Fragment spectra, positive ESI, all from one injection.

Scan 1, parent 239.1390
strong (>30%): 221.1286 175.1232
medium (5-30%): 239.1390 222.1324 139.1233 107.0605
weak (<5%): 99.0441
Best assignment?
Likely formula C12H18N2O3 ([M+H]+, ion C12H19N2O3+). Likely class: Carboxylic acids and derivatives. (p = 0.96). Retention 2.2 min.
Peak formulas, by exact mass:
  107.0605 = C6H7N2+
  139.1233 = C8H15N2+
  175.1232 = C11H15N2+
  221.1286 = C12H17N2O2+
  239.1390 = C12H19N2O3+ (precursor)

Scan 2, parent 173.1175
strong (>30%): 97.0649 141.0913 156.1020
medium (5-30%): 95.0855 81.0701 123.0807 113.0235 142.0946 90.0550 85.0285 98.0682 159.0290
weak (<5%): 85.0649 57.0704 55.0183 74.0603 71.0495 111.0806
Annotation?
Likely formula C9H16O3 ([M+H]+, ion C9H17O3+). (p = 0.94). Retention 2.3 min.
Peak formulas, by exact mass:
  57.0704 = C4H9+
  81.0701 = C6H9+
  85.0285 = C4H5O2+
  85.0649 = C5H9O+
  95.0855 = C7H11+
  97.0649 = C6H9O+
  123.0807 = C8H11O+
  141.0913 = C8H13O2+
Ranked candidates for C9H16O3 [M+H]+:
  methyl 3-(oxan-3-yl)propanoate, COC(=O)CCC1CCCOC1 (0.11)
  something else (0.89)

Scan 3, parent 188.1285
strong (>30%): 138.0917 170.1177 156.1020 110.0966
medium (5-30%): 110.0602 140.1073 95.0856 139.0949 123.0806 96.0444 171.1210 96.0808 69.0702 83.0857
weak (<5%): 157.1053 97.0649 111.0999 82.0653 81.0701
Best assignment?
Likely formula C9H17NO3 ([M+H]+, ion C9H18NO3+). (p = 0.99). Retention 2.3 min.
Peak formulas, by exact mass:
  69.0702 = C5H9+
  83.0857 = C6H11+
  95.0856 = C7H11+
  96.0444 = C5H6NO+
  96.0808 = C6H10N+
  97.0649 = C6H9O+
  110.0602 = C6H8NO+
  110.0966 = C7H12N+
  123.0806 = C8H11O+
  138.0917 = C8H12NO+
  140.1073 = C8H14NO+
  156.1020 = C8H14NO2+
  170.1177 = C9H16NO2+

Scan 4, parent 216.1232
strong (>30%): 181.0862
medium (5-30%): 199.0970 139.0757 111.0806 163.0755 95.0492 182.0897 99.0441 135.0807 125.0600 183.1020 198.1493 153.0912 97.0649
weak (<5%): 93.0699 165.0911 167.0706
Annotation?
Likely formula C10H14O4 ([M+NH4]+, ion C10H18NO4+). (p = 0.98). Retention 2.3 min.
Peak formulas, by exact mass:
  93.0699 = C7H9+
  95.0492 = C6H7O+
  97.0649 = C6H9O+
  99.0441 = C5H7O2+
  111.0806 = C7H11O+
  125.0600 = C7H9O2+
  135.0807 = C9H11O+
  139.0757 = C8H11O2+
  153.0912 = C9H13O2+
  163.0755 = C10H11O2+
  181.0862 = C10H13O3+
  199.0970 = C10H15O4+
Ranked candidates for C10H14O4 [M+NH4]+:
  1-(2-methyl-5-oxooxolan-2-yl)pentane-1,4-dione, CC(=O)CCC(=O)C1(C)CCC(=O)O1 (0.15)
  5-methyl-5-[(5-oxooxolan-2-yl)methyl]oxolan-2-one, CC1(CC2CCC(=O)O2)CCC(=O)O1 (0.03)
  something else (0.82)

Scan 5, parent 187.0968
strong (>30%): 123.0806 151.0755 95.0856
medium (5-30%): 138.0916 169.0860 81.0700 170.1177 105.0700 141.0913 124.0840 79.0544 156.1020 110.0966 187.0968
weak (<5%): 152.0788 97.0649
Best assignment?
Ion formula C9H15O4+; adduct and structure open. (p = 0.99). Retention 2.3 min.
Peak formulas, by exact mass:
  79.0544 = C6H7+
  81.0700 = C6H9+
  95.0856 = C7H11+
  105.0700 = C8H9+
  123.0806 = C8H11O+
  141.0913 = C8H13O2+
  151.0755 = C9H11O2+
  169.0860 = C9H13O3+
  187.0968 = C9H15O4+ (precursor)

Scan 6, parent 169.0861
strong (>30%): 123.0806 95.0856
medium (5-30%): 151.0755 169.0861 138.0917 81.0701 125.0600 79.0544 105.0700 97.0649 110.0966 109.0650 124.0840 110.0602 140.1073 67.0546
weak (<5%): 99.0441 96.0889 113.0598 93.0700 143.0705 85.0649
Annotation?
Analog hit: Terrein | CCCC1CC(=O)C(=O)C1=O | [M+H]+ | delta +14.0157 | +CH2. So [M+H]+ of C9H12O3. Treat the relationship as a lead only. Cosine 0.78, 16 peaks. May be an in-source fragment of scan 5. Retention 2.3 min.
Peak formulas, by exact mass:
  67.0546 = C5H7+
  79.0544 = C6H7+
  81.0701 = C6H9+
  85.0649 = C5H9O+
  93.0700 = C7H9+
  95.0856 = C7H11+
  97.0649 = C6H9O+
  99.0441 = C5H7O2+
  105.0700 = C8H9+
  109.0650 = C7H9O+
  123.0806 = C8H11O+
  125.0600 = C7H9O2+
  151.0755 = C9H11O2+
  169.0861 = C9H13O3+ (precursor)

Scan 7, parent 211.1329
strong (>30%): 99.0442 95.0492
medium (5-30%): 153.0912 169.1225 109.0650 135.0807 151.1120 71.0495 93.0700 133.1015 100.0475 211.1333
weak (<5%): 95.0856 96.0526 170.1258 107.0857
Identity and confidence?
Ion formula C12H19O3+; adduct and structure open. (p = 1.00). Retention 2.3 min.
Peak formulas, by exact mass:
  71.0495 = C4H7O+
  93.0700 = C7H9+
  95.0492 = C6H7O+
  99.0442 = C5H7O2+
  109.0650 = C7H9O+
  133.1015 = C10H13+
  135.0807 = C9H11O+
  151.1120 = C10H15O+
  153.0912 = C9H13O2+
  169.1225 = C10H17O2+
  211.1333 = C12H19O3+ (precursor)

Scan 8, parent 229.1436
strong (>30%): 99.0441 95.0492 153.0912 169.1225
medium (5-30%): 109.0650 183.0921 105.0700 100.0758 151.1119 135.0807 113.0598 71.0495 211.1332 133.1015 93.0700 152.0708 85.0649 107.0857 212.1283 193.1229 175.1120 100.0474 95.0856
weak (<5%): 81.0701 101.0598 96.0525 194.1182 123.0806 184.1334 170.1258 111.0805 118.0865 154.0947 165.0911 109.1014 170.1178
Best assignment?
Likely formula C12H20O4 ([M+H]+, ion C12H21O4+). (p = 0.94). Retention 2.3 min.
Peak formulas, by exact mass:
  71.0495 = C4H7O+
  81.0701 = C6H9+
  85.0649 = C5H9O+
  93.0700 = C7H9+
  95.0492 = C6H7O+
  95.0856 = C7H11+
  99.0441 = C5H7O2+
  101.0598 = C5H9O2+
  105.0700 = C8H9+
  107.0857 = C8H11+
  109.0650 = C7H9O+
  111.0805 = C7H11O+
  113.0598 = C6H9O2+
  123.0806 = C8H11O+
  133.1015 = C10H13+
  135.0807 = C9H11O+
  151.1119 = C10H15O+
  153.0912 = C9H13O2+
  169.1225 = C10H17O2+
  175.1120 = C12H15O+
  193.1229 = C12H17O2+
  211.1332 = C12H19O3+

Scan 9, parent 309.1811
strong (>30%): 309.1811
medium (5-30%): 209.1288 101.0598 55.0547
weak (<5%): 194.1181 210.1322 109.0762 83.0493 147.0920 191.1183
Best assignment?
Best ion formula, uncertain: C16H25N2O4+. (p = 0.58). Retention 2.4 min.
Peak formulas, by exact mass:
  55.0547 = C4H7+
  83.0493 = C5H7O+
  101.0598 = C5H9O2+
  109.0762 = C6H9N2+
  147.0920 = C9H11N2+
  191.1183 = C11H15N2O+
  194.1181 = C11H16NO2+
  209.1288 = C11H17N2O2+
  309.1811 = C16H25N2O4+ (precursor)

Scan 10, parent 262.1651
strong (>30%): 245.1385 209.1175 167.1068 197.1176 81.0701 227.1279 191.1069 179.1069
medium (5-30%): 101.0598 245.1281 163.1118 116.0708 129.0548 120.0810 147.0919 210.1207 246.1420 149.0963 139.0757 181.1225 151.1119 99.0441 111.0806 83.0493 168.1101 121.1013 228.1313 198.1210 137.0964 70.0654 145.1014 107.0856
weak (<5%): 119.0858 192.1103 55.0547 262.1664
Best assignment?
Ion formula C12H24NO5+; adduct and structure open. (p = 1.00). Retention 2.4 min.
Peak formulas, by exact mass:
  55.0547 = C4H7+
  81.0701 = C6H9+
  83.0493 = C5H7O+
  99.0441 = C5H7O2+
  101.0598 = C5H9O2+
  107.0856 = C8H11+
  111.0806 = C7H11O+
  119.0858 = C9H11+
  121.1013 = C9H13+
  129.0548 = C6H9O3+
  137.0964 = C9H13O+
  139.0757 = C8H11O2+
  145.1014 = C11H13+
  149.0963 = C10H13O+
  151.1119 = C10H15O+
  163.1118 = C11H15O+
  167.1068 = C10H15O2+
  179.1069 = C11H15O2+
  181.1225 = C11H17O2+
  191.1069 = C12H15O2+
  197.1176 = C11H17O3+
  209.1175 = C12H17O3+
  227.1279 = C12H19O4+
  245.1385 = C12H21O5+
  262.1664 = C12H24NO5+ (precursor)

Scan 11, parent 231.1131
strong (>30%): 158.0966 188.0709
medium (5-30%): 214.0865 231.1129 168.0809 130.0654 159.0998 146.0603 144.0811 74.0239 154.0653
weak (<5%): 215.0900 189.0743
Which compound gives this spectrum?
Tetrahydroharman-3-carboxylic acid, C13H14N2O2, [M+H]+, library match (level 2). SMILES CC1NC(C(=O)O)Cc2c1[nH]c1ccccc21. Compound class: Alkaloids and derivatives / Harmala alkaloids. Retention 2.4 min.
Peak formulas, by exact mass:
  74.0239 = C2H4NO2+
  130.0654 = C9H8N+ indolylmethyl (quinolinium)
  144.0811 = C10H10N+
  146.0603 = C9H8NO+
  154.0653 = C11H8N+
  158.0966 = C11H12N+
  168.0809 = C12H10N+
  188.0709 = C11H10NO2+
  214.0865 = C13H12NO2+
  231.1129 = C13H15N2O2+ (precursor)

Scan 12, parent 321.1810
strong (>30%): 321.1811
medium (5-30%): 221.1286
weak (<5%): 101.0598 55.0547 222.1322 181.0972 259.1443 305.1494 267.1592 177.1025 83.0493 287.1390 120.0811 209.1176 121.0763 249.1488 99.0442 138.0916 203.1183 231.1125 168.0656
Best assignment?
Ion formula C17H25N2O4+; adduct and structure open. This ion alone may not settle the call. (p = 0.90). Retention 2.4 min.
Peak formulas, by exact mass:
  55.0547 = C4H7+
  83.0493 = C5H7O+
  99.0442 = C5H7O2+
  101.0598 = C5H9O2+
  120.0811 = C8H10N+
  121.0763 = C7H9N2+
  177.1025 = C10H13N2O+
  181.0972 = C9H13N2O2+
  209.1176 = C12H17O3+
  221.1286 = C12H17N2O2+
  249.1488 = C15H21O3+
  259.1443 = C15H19N2O2+
  267.1592 = C15H23O4+
  287.1390 = C16H19N2O3+
  305.1494 = C16H21N2O4+
  321.1811 = C17H25N2O4+ (precursor)

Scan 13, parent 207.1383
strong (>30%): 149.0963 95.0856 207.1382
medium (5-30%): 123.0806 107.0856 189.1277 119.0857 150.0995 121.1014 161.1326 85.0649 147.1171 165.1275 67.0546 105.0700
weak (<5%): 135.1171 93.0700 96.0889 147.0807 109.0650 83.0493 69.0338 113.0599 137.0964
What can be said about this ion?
Ion formula C13H19O2+; adduct and structure open. (p = 1.00). Retention 2.4 min.
Peak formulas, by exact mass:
  67.0546 = C5H7+
  85.0649 = C5H9O+
  93.0700 = C7H9+
  95.0856 = C7H11+
  105.0700 = C8H9+
  107.0856 = C8H11+
  119.0857 = C9H11+
  121.1014 = C9H13+
  123.0806 = C8H11O+
  135.1171 = C10H15+
  147.1171 = C11H15+
  149.0963 = C10H13O+
  161.1326 = C12H17+
  165.1275 = C11H17O+
  189.1277 = C13H17O+
  207.1382 = C13H19O2+ (precursor)

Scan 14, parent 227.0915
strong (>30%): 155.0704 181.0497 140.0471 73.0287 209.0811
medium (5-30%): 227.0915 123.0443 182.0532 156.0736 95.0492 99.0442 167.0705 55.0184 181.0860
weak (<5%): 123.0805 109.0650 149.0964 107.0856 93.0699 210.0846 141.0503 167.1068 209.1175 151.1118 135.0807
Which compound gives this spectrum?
Likely formula C11H14O5 ([M+H]+, ion C11H15O5+). Likely class: Organooxygen compounds. (p = 1.00). Retention 2.4 min.
Peak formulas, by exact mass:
  55.0184 = C3H3O+
  73.0287 = C3H5O2+
  93.0699 = C7H9+
  95.0492 = C6H7O+
  99.0442 = C5H7O2+
  107.0856 = C8H11+
  109.0650 = C7H9O+
  123.0443 = C7H7O2+
  123.0805 = C8H11O+
  140.0471 = C7H8O3+•
  149.0964 = C10H13O+
  155.0704 = C8H11O3+
  167.0705 = C9H11O3+
  181.0497 = C9H9O4+
  181.0860 = C10H13O3+
  209.0811 = C11H13O4+
  227.0915 = C11H15O5+ (precursor)
Ranked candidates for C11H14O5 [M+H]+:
  COc1cc(C(=O)CCO)cc(OC)c1O (0.44)
  COc1cc(C(=O)CCO)cc(CO)c1O (0.03)
  something else (0.53)

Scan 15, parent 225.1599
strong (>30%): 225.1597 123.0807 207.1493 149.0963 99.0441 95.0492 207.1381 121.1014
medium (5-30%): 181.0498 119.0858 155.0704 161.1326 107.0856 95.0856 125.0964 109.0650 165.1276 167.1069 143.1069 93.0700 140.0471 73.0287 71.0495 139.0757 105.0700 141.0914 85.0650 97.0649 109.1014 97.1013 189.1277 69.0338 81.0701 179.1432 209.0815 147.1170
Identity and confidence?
Best ion formula, uncertain: C12H21N2O2+. (p = 0.90). Retention 2.4 min.
Peak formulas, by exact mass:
  69.0338 = C4H5O+
  71.0495 = C4H7O+
  73.0287 = C3H5O2+
  81.0701 = C6H9+
  85.0650 = C5H9O+
  93.0700 = C7H9+
  95.0492 = C6H7O+
  95.0856 = C7H11+
  97.0649 = C6H9O+
  97.1013 = C7H13+
  99.0441 = C5H7O2+
  105.0700 = C8H9+
  107.0856 = C8H11+
  109.0650 = C7H9O+
  109.1014 = C8H13+
  119.0858 = C9H11+
  121.1014 = C9H13+
  123.0807 = C8H11O+
  125.0964 = C8H13O+
  139.0757 = C8H11O2+
  141.0914 = C8H13O2+
  143.1069 = C8H15O2+
  147.1170 = C11H15+
  149.0963 = C10H13O+
  165.1276 = C11H17O+
  167.1069 = C10H15O2+
  207.1493 = C12H19N2O+
  225.1597 = C12H21N2O2+ (precursor)

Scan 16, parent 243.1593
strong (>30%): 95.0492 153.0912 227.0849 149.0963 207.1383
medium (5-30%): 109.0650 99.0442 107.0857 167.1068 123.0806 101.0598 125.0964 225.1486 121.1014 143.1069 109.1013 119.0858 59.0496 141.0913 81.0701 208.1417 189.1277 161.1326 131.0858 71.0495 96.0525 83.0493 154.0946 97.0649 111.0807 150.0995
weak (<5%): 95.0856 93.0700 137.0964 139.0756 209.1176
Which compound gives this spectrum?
Likely formula C13H22O4 ([M+H]+, ion C13H23O4+). (p = 0.93). Retention 2.4 min.
Peak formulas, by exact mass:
  59.0496 = C3H7O+
  71.0495 = C4H7O+
  81.0701 = C6H9+
  83.0493 = C5H7O+
  93.0700 = C7H9+
  95.0492 = C6H7O+
  95.0856 = C7H11+
  97.0649 = C6H9O+
  99.0442 = C5H7O2+
  101.0598 = C5H9O2+
  107.0857 = C8H11+
  109.0650 = C7H9O+
  109.1013 = C8H13+
  111.0807 = C7H11O+
  119.0858 = C9H11+
  121.1014 = C9H13+
  123.0806 = C8H11O+
  125.0964 = C8H13O+
  131.0858 = C10H11+
  137.0964 = C9H13O+
  139.0756 = C8H11O2+
  141.0913 = C8H13O2+
  143.1069 = C8H15O2+
  149.0963 = C10H13O+
  153.0912 = C9H13O2+
  161.1326 = C12H17+
  167.1068 = C10H15O2+
  189.1277 = C13H17O+
  207.1383 = C13H19O2+
  209.1176 = C12H17O3+
  225.1486 = C13H21O3+

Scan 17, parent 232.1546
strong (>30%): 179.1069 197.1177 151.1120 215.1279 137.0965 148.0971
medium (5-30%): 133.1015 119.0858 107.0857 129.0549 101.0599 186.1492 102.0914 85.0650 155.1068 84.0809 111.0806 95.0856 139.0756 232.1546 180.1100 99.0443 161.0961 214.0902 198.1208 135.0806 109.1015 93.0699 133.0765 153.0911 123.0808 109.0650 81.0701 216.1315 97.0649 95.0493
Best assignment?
Ion formula C11H22NO4+; adduct and structure open. (p = 1.00). Retention 2.5 min.
Peak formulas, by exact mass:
  81.0701 = C6H9+
  85.0650 = C5H9O+
  93.0699 = C7H9+
  95.0493 = C6H7O+
  95.0856 = C7H11+
  97.0649 = C6H9O+
  99.0443 = C5H7O2+
  101.0599 = C5H9O2+
  107.0857 = C8H11+
  109.0650 = C7H9O+
  109.1015 = C8H13+
  111.0806 = C7H11O+
  119.0858 = C9H11+
  123.0808 = C8H11O+
  129.0549 = C6H9O3+
  133.1015 = C10H13+
  135.0806 = C9H11O+
  137.0965 = C9H13O+
  139.0756 = C8H11O2+
  151.1120 = C10H15O+
  153.0911 = C9H13O2+
  155.1068 = C9H15O2+
  161.0961 = C11H13O+
  179.1069 = C11H15O2+
  186.1492 = C10H20NO2+
  197.1177 = C11H17O3+
  215.1279 = C11H19O4+
  232.1546 = C11H22NO4+ (precursor)

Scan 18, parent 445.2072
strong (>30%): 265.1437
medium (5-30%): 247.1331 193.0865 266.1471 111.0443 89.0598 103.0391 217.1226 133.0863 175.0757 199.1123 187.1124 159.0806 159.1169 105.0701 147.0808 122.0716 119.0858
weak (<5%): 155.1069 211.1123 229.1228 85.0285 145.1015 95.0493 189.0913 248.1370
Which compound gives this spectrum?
[M+H]+ of C21H32O10; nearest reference OC1(C=CC(C)=CC(=O)O)C2(C)COC1(C)CC(OC1OC(CO)C(O)C(O)C1O)C2, or a close isomer. Belongs to Lipids and lipid-like molecules / Prenol lipids. Retention 2.5 min.
Peak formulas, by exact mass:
  85.0285 = C4H5O2+
  95.0493 = C6H7O+
  105.0701 = C8H9+
  111.0443 = C6H7O2+
  119.0858 = C9H11+
  145.1015 = C11H13+
  147.0808 = C10H11O+
  159.0806 = C11H11O+
  159.1169 = C12H15+
  175.0757 = C11H11O2+
  187.1124 = C13H15O+
  189.0913 = C12H13O2+
  193.0865 = C11H13O3+
  199.1123 = C14H15O+
  211.1123 = C15H15O+
  217.1226 = C14H17O2+
  229.1228 = C15H17O2+
  247.1331 = C15H19O3+
  265.1437 = C15H21O4+

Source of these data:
Organism or sample type: Homo sapiens
MS platform: Q Exactive
Study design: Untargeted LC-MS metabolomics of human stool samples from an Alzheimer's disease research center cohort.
Material: stool
Project: U19 Stanford ADRC Samples
MassIVE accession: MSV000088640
